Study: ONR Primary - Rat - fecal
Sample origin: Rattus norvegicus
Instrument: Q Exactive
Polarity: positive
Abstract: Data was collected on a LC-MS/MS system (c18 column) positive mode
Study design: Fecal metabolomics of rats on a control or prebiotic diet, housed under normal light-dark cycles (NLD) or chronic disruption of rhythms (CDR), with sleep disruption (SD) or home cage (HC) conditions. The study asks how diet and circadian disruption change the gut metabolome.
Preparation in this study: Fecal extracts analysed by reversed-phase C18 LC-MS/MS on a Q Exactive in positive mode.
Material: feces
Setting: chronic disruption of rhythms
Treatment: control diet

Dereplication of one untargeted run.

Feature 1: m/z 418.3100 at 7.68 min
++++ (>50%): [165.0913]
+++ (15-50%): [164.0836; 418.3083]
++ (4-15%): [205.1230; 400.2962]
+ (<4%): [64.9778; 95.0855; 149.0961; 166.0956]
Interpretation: No annotation.

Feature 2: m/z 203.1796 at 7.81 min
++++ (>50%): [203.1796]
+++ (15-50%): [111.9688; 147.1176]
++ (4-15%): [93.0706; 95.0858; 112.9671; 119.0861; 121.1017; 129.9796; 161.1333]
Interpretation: Ion formula C15H23+; adduct and structure open. Confidence 1.00.

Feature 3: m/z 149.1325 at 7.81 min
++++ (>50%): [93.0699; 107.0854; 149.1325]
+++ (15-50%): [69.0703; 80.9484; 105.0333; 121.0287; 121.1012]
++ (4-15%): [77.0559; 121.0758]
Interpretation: Ion formula C11H17+; adduct and structure open. Confidence 1.00.

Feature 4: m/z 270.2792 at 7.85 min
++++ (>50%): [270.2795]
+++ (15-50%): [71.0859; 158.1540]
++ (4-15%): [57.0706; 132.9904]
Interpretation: C17H36NO+; most likely C17H35NO as [M+H]+. No structure assigned. Confidence 0.97.
Candidates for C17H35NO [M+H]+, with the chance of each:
  N,N-bis(2-ethylhexyl)formamide, CCCCC(CC)CN(C=O)CC(CC)CCCC: 28%
  N,N-dioctylformamide, CCCCCCCCN(C=O)CCCCCCCC: 6%
  N-octylnonanamide, CCCCCCCCNC(=O)CCCCCCCC: 4%
  other: 62%

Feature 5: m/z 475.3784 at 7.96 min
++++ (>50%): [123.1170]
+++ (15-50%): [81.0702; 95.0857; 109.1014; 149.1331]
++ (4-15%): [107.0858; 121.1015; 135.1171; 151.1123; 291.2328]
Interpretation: Ion formula C30H51O4+; adduct and structure open. Confidence 0.98.

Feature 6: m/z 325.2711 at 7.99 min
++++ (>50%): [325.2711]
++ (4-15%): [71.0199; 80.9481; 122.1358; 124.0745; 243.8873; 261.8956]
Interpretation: Not annotated.

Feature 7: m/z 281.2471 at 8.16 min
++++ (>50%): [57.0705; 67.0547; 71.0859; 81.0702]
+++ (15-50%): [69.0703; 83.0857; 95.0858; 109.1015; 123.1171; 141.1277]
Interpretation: Ion formula C18H33O2+; adduct and structure open. Confidence 1.00.

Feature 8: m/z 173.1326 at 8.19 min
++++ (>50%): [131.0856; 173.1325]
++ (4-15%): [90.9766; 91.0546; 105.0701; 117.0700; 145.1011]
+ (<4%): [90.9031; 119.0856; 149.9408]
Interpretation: Ion formula C13H17+; adduct and structure open. Confidence 0.99.

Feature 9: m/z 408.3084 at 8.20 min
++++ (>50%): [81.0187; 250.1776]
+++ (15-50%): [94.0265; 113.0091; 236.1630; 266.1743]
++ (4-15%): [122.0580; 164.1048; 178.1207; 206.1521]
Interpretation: No annotation.

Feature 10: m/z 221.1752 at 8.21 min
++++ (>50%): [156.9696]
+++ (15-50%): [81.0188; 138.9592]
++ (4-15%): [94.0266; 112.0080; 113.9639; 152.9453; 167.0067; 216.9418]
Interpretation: Unknown.

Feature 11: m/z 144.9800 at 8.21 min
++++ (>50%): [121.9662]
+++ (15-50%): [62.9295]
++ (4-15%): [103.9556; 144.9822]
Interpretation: Unknown.

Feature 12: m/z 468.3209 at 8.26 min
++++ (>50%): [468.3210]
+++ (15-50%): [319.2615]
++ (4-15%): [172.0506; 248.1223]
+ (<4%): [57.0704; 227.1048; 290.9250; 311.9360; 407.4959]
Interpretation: No annotation.

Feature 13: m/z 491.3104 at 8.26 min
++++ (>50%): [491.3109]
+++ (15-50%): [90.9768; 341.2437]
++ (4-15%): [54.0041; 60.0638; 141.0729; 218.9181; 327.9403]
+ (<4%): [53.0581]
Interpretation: Not annotated.

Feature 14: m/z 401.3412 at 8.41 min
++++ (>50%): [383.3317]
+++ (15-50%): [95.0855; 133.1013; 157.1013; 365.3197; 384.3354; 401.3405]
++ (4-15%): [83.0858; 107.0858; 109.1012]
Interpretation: Peaks explained: 383.3317 C27H43O+, 365.3197 C27H41+, 157.1013 C12H13+, 133.1013 C10H13+, 109.1012 C8H13+, 95.0855 C7H11+. Ion formula C27H45O2+; adduct and structure open. Confidence 1.00.

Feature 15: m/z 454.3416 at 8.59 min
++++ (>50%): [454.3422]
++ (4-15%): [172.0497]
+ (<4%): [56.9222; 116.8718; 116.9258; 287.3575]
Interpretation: No annotation.

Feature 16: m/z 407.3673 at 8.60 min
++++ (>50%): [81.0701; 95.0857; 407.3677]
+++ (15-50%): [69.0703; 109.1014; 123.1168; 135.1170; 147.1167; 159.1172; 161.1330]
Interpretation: Ion formula C30H47+; adduct and structure open. Confidence 0.97.

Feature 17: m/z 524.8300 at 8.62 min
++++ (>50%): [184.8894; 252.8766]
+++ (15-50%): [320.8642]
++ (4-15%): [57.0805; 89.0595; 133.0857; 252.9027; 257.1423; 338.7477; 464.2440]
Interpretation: Unknown.

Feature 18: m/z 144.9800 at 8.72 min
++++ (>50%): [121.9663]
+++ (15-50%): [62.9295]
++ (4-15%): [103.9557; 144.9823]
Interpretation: No annotation.

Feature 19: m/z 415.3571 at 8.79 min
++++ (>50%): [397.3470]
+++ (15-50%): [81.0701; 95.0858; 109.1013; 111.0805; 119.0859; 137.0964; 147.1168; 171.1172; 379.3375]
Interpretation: Peaks explained: 397.3470 C28H45O+, 109.1013 C8H13+. C28H47O2+; most likely C28H46O2 as [M+H]+. No structure assigned. Likely class: Steroids and steroid derivatives. Confidence 0.88.

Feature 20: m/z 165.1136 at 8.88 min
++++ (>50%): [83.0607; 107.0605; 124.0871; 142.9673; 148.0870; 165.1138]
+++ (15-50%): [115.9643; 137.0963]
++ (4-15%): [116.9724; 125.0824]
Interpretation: Ion formula C8H13N4+; adduct and structure open. Confidence 1.00.

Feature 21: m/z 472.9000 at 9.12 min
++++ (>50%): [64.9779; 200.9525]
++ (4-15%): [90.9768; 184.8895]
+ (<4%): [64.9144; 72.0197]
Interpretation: Unassigned.

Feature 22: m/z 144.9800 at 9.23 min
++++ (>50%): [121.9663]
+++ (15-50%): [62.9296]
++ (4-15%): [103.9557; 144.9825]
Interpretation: No confident match or formula.

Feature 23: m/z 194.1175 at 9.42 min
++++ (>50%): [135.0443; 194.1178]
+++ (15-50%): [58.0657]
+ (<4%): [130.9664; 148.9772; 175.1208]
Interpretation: C11H16NO2+; most likely C11H15NO2 as [M+H]+. No structure assigned. Confidence 0.91.
Candidates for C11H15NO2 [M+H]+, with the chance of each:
  1,3-Benzodioxolylbutanamine, CCC(N)Cc1ccc2c(c1)OCO2: 12%
  CNC(C)Cc1cccc(C(=O)O)c1 (in silico): 7%
  3-[[ethyl(methyl)amino]methyl]benzoic acid, CCN(C)Cc1cccc(C(=O)O)c1: 5%
  other: 76%

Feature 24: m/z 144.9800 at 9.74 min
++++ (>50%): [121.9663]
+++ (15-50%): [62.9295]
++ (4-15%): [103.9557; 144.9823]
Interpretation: Unassigned.

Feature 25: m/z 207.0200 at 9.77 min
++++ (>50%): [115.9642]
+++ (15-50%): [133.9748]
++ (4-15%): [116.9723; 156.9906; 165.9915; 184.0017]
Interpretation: Not annotated.

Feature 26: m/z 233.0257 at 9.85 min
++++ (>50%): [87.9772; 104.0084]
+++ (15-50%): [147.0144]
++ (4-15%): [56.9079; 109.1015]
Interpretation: Unknown.

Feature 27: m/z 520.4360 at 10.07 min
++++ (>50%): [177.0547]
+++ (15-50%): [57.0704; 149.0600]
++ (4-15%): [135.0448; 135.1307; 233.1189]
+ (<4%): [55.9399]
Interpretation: C32H58NO4+; most likely C32H54O4 as [M+NH4]+. No structure assigned. Confidence 0.99.

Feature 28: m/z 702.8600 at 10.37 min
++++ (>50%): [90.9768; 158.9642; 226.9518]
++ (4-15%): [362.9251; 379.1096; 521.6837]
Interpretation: No annotation.

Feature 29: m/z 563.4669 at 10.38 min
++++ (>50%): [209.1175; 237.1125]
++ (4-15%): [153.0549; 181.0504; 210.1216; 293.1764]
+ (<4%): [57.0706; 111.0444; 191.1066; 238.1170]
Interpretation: Ion formula C35H63O5+; adduct and structure open. Confidence 0.98.

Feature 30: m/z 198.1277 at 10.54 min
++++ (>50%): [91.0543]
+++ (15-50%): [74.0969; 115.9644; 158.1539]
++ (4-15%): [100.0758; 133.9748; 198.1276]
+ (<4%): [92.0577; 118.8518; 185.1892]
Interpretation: Ion formula C14H16N+; adduct and structure open. Confidence 1.00.

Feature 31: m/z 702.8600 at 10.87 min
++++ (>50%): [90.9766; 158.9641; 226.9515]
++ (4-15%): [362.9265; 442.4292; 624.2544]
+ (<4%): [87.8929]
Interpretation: Unknown.

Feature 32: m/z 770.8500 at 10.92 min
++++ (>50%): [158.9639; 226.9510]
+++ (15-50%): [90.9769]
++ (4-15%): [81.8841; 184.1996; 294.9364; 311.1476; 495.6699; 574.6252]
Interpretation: Unknown.

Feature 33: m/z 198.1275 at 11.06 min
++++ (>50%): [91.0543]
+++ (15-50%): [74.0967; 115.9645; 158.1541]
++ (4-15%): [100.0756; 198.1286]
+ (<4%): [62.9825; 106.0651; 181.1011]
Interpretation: Ion formula C14H16N+; adduct and structure open. Confidence 1.00.

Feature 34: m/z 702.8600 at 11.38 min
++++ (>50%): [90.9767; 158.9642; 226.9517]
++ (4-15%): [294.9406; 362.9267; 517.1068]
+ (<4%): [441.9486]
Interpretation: Unassigned.

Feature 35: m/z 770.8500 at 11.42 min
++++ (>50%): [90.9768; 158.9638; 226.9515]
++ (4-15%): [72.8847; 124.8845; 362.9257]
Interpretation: No confident match or formula.

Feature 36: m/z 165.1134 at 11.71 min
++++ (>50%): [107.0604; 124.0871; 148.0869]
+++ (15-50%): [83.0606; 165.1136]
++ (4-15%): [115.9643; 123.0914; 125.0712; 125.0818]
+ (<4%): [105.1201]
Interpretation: Ion formula C8H13N4+; adduct and structure open. Confidence 1.00.

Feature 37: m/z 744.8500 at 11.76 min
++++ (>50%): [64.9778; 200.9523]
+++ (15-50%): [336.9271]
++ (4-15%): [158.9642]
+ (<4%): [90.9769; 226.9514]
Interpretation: Not annotated.

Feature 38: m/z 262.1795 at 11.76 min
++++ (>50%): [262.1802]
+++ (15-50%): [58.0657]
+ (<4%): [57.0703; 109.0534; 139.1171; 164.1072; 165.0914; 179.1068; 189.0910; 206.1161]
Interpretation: Ion formula C16H24NO2+; adduct and structure open. Confidence 1.00.

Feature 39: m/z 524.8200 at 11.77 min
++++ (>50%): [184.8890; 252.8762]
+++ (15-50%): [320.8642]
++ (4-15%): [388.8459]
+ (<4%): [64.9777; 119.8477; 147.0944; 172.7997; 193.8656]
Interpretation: Unassigned.

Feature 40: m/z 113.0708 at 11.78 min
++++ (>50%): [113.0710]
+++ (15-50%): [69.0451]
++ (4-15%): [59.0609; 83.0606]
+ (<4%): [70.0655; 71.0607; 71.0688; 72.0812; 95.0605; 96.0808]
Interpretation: C5H9N2O+; most likely C5H8N2O as [M+H]+. No structure assigned. Confidence 0.90.
Candidates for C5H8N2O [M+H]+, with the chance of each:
  OCCn1ccnc1: 18%
  other: 82%

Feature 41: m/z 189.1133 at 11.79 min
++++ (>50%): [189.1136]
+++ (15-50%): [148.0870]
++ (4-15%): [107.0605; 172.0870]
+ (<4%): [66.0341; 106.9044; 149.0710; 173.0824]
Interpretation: Fragment formulas: 148.0870 C8H10N3+, 107.0605 C6H7N2+. Ion formula C10H13N4+; adduct and structure open. Confidence 0.99.
